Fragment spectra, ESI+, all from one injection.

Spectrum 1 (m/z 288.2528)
+++ (>33%) at m/z 88.076 [C4H10NO+], 106.086 [C4H12NO2+].
++ (8-33%) at m/z 70.065 [C4H8N+], 227.200 [C14H27O2+ (C2H7NO lost)], 288.253 [precursor].
+ (<8%) at m/z 57.070 [C4H9+], 71.086 [C5H11+], 95.086 [C7H11+], 195.175, 208.883, 226.893, 270.242 [C16H32NO2+ (H2O lost)].
Result: Lauryl diethanolamide, C16H33NO3, [M+H]+, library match (level 2). SMILES C(O)CN(CCO)C(=O)CCCCCCCCCCC Branching and double-bond position are not determined by this spectrum.

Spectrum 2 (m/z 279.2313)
+++ (>33%) at m/z 95.049 [C6H7O+], 149.024.
++ (8-33%) at m/z 57.070 [C4H9+], 67.054 [C5H7+], 81.070 [C6H9+], 95.086 [C7H11+], 109.065 [C7H9O+], 221.190 [C15H25O+ (C3H6O lost)], 222.193, 279.232 [precursor].
+ (<8%) at m/z 69.070 [C5H9+], 69.991, 71.049, 71.086 [C5H11+], 79.054, 81.034 [C5H5O+], 83.085, 85.101, 93.070, 99.044 [C5H7O2+], 107.085 [C8H11+], 109.101 [C8H13+], 121.101, 196.106.
Result: The ion is C18H31O2+. Confidence 0.92.

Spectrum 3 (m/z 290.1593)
+++ (>33%) at m/z 85.028 [C4H5O2+], 111.044 [C6H7O2+], 290.159 [precursor].
++ (8-33%) at m/z 60.081 [C3H10N+], 101.060 [C5H9O2+], 129.054 [C6H9O3+], 194.117, 213.076 [C10H13O5+ (C3H11NO lost)], 231.085 [C10H15O6+ (C3H9N lost)].
+ (<8%) at m/z 55.054 [C4H7+], 83.049 [C5H7O+], 144.102 [C7H14NO2+], 147.064, 195.065 [C10H11O4+ (C3H13NO2 lost)], 195.087, 196.060, 196.096.
Result: Lipid CAR 6:1;O2 (C13H23NO6, [M+H]+), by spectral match.

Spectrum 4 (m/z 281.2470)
+++ (>33%) at m/z 57.070 [C4H9+], 67.054 [C5H7+], 69.070 [C5H9+], 71.086 [C5H11+], 81.070 [C6H9+], 83.086 [C6H11+], 95.086 [C7H11+], 97.101 [C7H13+], 109.102 [C8H13+].
++ (8-33%) at m/z 55.055 [C4H7+], 57.034 [C3H5O+], 70.925, 71.049 [C4H7O+], 79.054 [C6H7+], 85.065 [C5H9O+], 85.101 [C6H13+], 93.070 [C7H9+], 95.049 [C6H7O+], 97.065 [C6H9O+], 107.085 [C8H11+], 111.116 [C8H15+], 113.096 [C7H13O+], 121.101 [C9H13+], 123.117 [C9H15+], 127.112 [C8H15O+], 133.101 [C10H13+], 135.117 [C10H15+], 141.128 [C9H17O+], 151.028, 195.174 [C13H23O+ (C5H10O lost)], 263.236 [C18H31O+ (H2O lost)], 281.246 [precursor].
+ (<8%) at m/z 99.081 [C6H11O+], 149.024, 149.132 [C11H17+], 245.226 [C18H29+ (2 H2O lost)].
Result: The ion is C18H33O2+. Class: Fatty Acyls. Confidence 1.00.
Candidates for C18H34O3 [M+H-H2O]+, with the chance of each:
  10-Oxooctadecanoic acid, CCCCCCCCC(=O)CCCCCCCCC(=O)O 0.30
  FA 18:1+1O, CCCCCCCCC1OC1CCCCCCCC(=O)O 0.03
  not listed 0.67

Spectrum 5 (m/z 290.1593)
+++ (>33%) at m/z 85.028 [C4H5O2+], 195.065 [C10H11O4+ (C3H13NO2 lost)], 290.159 [precursor].
++ (8-33%) at m/z 60.081 [C3H10N+], 101.023 [C4H5O3+], 101.060 [C5H9O2+], 129.054 [C6H9O3+], 194.117, 195.086 [C7H15O6+ (C6H9N lost)], 195.100.
+ (<8%) at m/z 59.049, 69.904, 87.044 [C4H7O2+], 115.039 [C5H7O3+], 144.101, 194.154 [C12H20NO+ (CH4O5 lost)], 195.137, 196.059, 196.169, 217.070 [C9H13O6+ (C4H11N lost)], 231.086 [C10H15O6+ (C3H9N lost)].
Result: acylcarnitine; CAR 6:1;O2; C13H23NO6; [M+H]+. The places of the oxygens and of any double bond are not determined.

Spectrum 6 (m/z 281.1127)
+++ (>33%) at m/z 107.049 [C7H7O+], 130.049 [C5H8NO3+].
++ (8-33%) at m/z 83.060 [C4H7N2+], 84.044 [C4H6NO+], 129.065 [C5H9N2O2+], 147.076 [C5H11N2O3+], 152.070 [C8H10NO2+], 194.117.
+ (<8%) at m/z 101.071 [C4H9N2O+], 196.024, 196.096.
Result: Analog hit: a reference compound | NC(=O)CCC(NC(=O)CCc1ccccc1)C(=O)O | [M+H]+ | delta +1.9793 | +O -CH2. Ion C13H17N2O5+, neutral C13H16N2O5.

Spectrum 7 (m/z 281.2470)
+++ (>33%) at m/z 57.070 [C4H9+], 67.054 [C5H7+], 71.049 [C4H7O+], 71.086 [C5H11+], 81.070 [C6H9+], 93.070 [C7H9+], 95.086 [C7H11+], 99.044 [C5H7O2+], 109.101 [C8H13+].
++ (8-33%) at m/z 69.070 [C5H9+], 79.054 [C6H7+], 83.049 [C5H7O+], 83.086 [C6H11+], 85.065 [C5H9O+], 85.101 [C6H13+], 97.064 [C6H9O+], 105.070 [C8H9+], 107.086 [C8H11+], 111.080 [C7H11O+], 119.085 [C9H11+], 121.101 [C9H13+], 123.116 [C9H15+], 127.075 [C7H11O2+], 133.102 [C10H13+], 135.117 [C10H15+], 149.133 [C11H17+], 155.143 [C10H19O+], 195.138 [C12H19O2+ (C6H14 lost)], 195.174 [C13H23O+ (C5H10O lost)], 205.195 [C15H25+ (C3H8O2 lost)], 223.205 [C15H27O+ (C3H6O lost)], 245.227 [C18H29+ (2 H2O lost)], 263.236 [C18H31O+ (H2O lost)], 281.246 [precursor].
+ (<8%) at m/z 91.054 [C7H7+], 196.088.
Result: The ion is C18H33O2+. Confidence 1.00.
Candidates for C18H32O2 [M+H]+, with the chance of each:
  octadec-9-ene-2,5-dione, CCCCCCCCC=CCCCC(=O)CCC(C)=O 0.06
  not listed 0.94

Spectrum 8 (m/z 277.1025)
+++ (>33%) at m/z 84.044 [C4H6NO+], 102.055 [C4H8NO2+], 130.050 [C5H8NO3+], 148.060 [C5H10NO4+].
++ (8-33%) at m/z 168.065 [C8H10NO3+], 195.031, 214.071 [C9H12NO5+ (CH5NO2 lost)], 260.076 [C10H14NO7+ (NH3 lost)], 277.102 [precursor].
+ (<8%) at m/z 193.930, 194.048, 195.087, 196.060 [C9H10NO4+ (CH7NO3 lost)].
Result: C10H16N2O7, seen as [M+H]+. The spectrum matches .gamma.-Glutamyl-L-glutamic Acid, NC(CCC(=O)NC(CCC(=O)O)C(=O)O)C(=O)O (MSI level 2).

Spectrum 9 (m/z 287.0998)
+++ (>33%) at m/z 287.100 [precursor].
++ (8-33%) at m/z 270.073 [C13H13NNaO4+ (NH3 lost)].
+ (<8%) at m/z 123.052 [C4H8N2NaO+], 152.032 [C5H7NNaO3+], 169.058 [C5H10N2NaO3+], 177.067, 195.071, 242.079 [C12H13NNaO3+ (CH3NO lost)].
Result: C13H16N2O4, seen as [M+Na]+; assigned to Phenylacetylglutamine, NC(=O)CCC(NC(=O)Cc1ccccc1)C(=O)O. Class: Carboxylic acids and derivatives. Confidence 0.92.
Candidates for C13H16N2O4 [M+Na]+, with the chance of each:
  Phenylacetylglutamine, NC(=O)CCC(NC(=O)Cc1ccccc1)C(=O)O 0.92
  not listed 0.08

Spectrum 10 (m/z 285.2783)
+++ (>33%) at m/z 57.070 [C4H9+], 69.012, 69.070 [C5H9+], 81.070 [C6H9+], 83.086 [C6H11+], 95.086 [C7H11+], 97.101 [C7H13+], 109.101 [C8H13+], 194.117.
++ (8-33%) at m/z 55.055 [C4H7+], 67.054 [C5H7+], 70.022, 70.042, 70.055, 70.065, 70.077, 71.086 [C5H11+], 123.117 [C9H15+], 195.104, 195.138, 195.175.
+ (<8%) at m/z 57.034, 71.049 [C4H7O+], 75.026, 85.065 [C5H9O+], 85.101, 93.037, 111.117 [C8H15+], 137.133, 146.973, 195.121, 195.992, 196.090, 224.898, 267.211, 267.266.
Result: The ion is C18H37O2+. Confidence 1.00.

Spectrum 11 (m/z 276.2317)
+++ (>33%) at m/z 276.232 [precursor].
++ (8-33%) at m/z 120.081 [C8H10N+].
+ (<8%) at m/z 67.054 [C5H7+], 71.049, 81.070 [C6H9+], 85.065 [C5H9O+], 93.070, 95.049, 95.086 [C7H11+], 107.073, 108.081 [C7H10N+], 176.114, 195.138, 195.174 [C13H23O+ (C5H7N lost)], 196.090, 252.871, 258.221 [C18H28N+ (H2O lost)].
Result: Likely formula C18H29NO ([M+H]+, ion C18H30NO+). Confidence 0.95.

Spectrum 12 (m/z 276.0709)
+++ (>33%) at m/z 84.044 [C4H6NO+].
++ (8-33%) at m/z 85.028 [C4H5O2+], 102.055 [C4H8NO2+], 138.018 [C6H4NO3+], 156.030 [C6H6NO4+], 174.040 [C6H8NO5+], 194.045 [C9H8NO4+ (CH6O4 lost)], 194.117, 196.072, 226.893.
+ (<8%) at m/z 56.050 [C3H6N+], 84.960, 129.018, 166.050 [C8H8NO3+], 180.887, 193.931, 194.065 [C6H12NO6+ (C4H2O2 lost)], 194.082, 195.912, 212.055, 230.138, 240.050, 252.872, 258.059, 258.133.
Result: The ion is C10H14NO8+. Confidence 1.00.

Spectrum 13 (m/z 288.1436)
+++ (>33%) at m/z 85.028 [C4H5O2+], 288.143 [precursor].
++ (8-33%) at m/z 60.081 [C3H10N+], 109.028 [C6H5O2+], 127.039 [C6H7O3+], 194.117 [C11H16NO2+ (C2H6O4 lost)], 229.069.
+ (<8%) at m/z 128.069, 139.005, 144.101, 195.088, 196.095.
Result: The ion is C13H22NO6+. Class: Fatty Acyls. Confidence 1.00.

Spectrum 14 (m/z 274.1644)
+++ (>33%) at m/z 85.029 [C4H5O2+], 195.138 [C12H19O2+ (CH5NO3 lost)].
++ (8-33%) at m/z 60.081 [C3H10N+], 194.117 [C11H16NO2+ (C2H8O3 lost)], 195.103, 196.090, 215.128 [C11H19O4+ (C2H5NO lost)].
+ (<8%) at m/z 50.911, 88.947, 132.861.
Result: Level 3: CAR 6:1;O | C13H23NO5 | [M+H]+. The places of the oxygens and of any double bond are not determined.

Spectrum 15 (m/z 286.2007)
+++ (>33%) at m/z 85.029 [C4H5O2+], 286.201 [precursor].
++ (8-33%) at m/z 60.081 [C3H10N+], 227.127 [C12H19O4+ (C3H9N lost)].
+ (<8%) at m/z 97.101, 139.006, 195.138.
Result: The ion is C15H28NO4+. Confidence 1.00.

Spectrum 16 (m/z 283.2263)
+++ (>33%) at m/z 81.070 [C6H9+], 95.086 [C7H11+], 265.216 [C17H29O2+ (H2O lost)].
++ (8-33%) at m/z 55.055 [C4H7+], 57.070 [C4H9+], 67.054 [C5H7+], 69.070 [C5H9+], 71.049 [C4H7O+], 71.086 [C5H11+], 79.054 [C6H7+], 83.086 [C6H11+], 85.065 [C5H9O+], 93.070 [C7H9+], 97.065 [C6H9O+], 97.101 [C7H13+], 107.086 [C8H11+], 109.101 [C8H13+], 121.101 [C9H13+], 123.117 [C9H15+], 135.117 [C10H15+], 195.102, 195.137 [C12H19O2+ (C5H12O lost)], 195.174, 209.154 [C13H21O2+ (C4H10O lost)].
+ (<8%) at m/z 57.034 [C3H5O+], 75.026, 83.049, 85.101 [C6H13+], 99.080 [C6H11O+], 119.085 [C9H11+], 131.086, 133.101 [C10H13+], 147.117, 196.089, 223.171, 247.205.
Result: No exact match. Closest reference: FA 16:1 ([M+H-H2O]+ 237.2213), shifted by +46.0055 (+CH2O2). That gives C17H31O3+. The formula is firmer than the structure.

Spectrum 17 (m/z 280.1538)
+++ (>33%) at m/z 85.029 [C4H5O2+ acylcarnitine marker], 280.154 [precursor].
++ (8-33%) at m/z 60.081 [C3H10N+ protonated trimethylamine].
+ (<8%) at m/z 91.054 [C7H7+ benzyl/tropylium], 144.102 [C7H14NO2+], 149.023, 221.081 [C12H13O4+ (C3H9N lost)].
Result: C15H22NO4, seen as [M]+. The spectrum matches Phenylacetyl-carnitine, c1ccc(CC(=O)OC(CC(=O)O)C[N+](C)(C)C)cc1 (MSI level 2).

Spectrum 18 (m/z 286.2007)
+++ (>33%) at m/z 85.029 [C4H5O2+], 139.006, 195.085, 195.138 [C12H19O2+ (C3H9NO2 lost)].
++ (8-33%) at m/z 69.090, 70.024, 70.040, 70.056, 105.033 [C7H5O+], 174.961, 194.116, 195.099, 196.090, 220.992, 286.202 [precursor].
+ (<8%) at m/z 60.081, 69.006, 69.012, 70.034, 70.047, 70.066, 70.073, 97.101 [C7H13+], 130.065 [C9H8N+], 227.128 [C12H19O4+ (C3H9N lost)], 263.041.
Result: CAR 8:1, C15H27NO4, [M+H]+; acylcarnitine by its class-specific fragments.
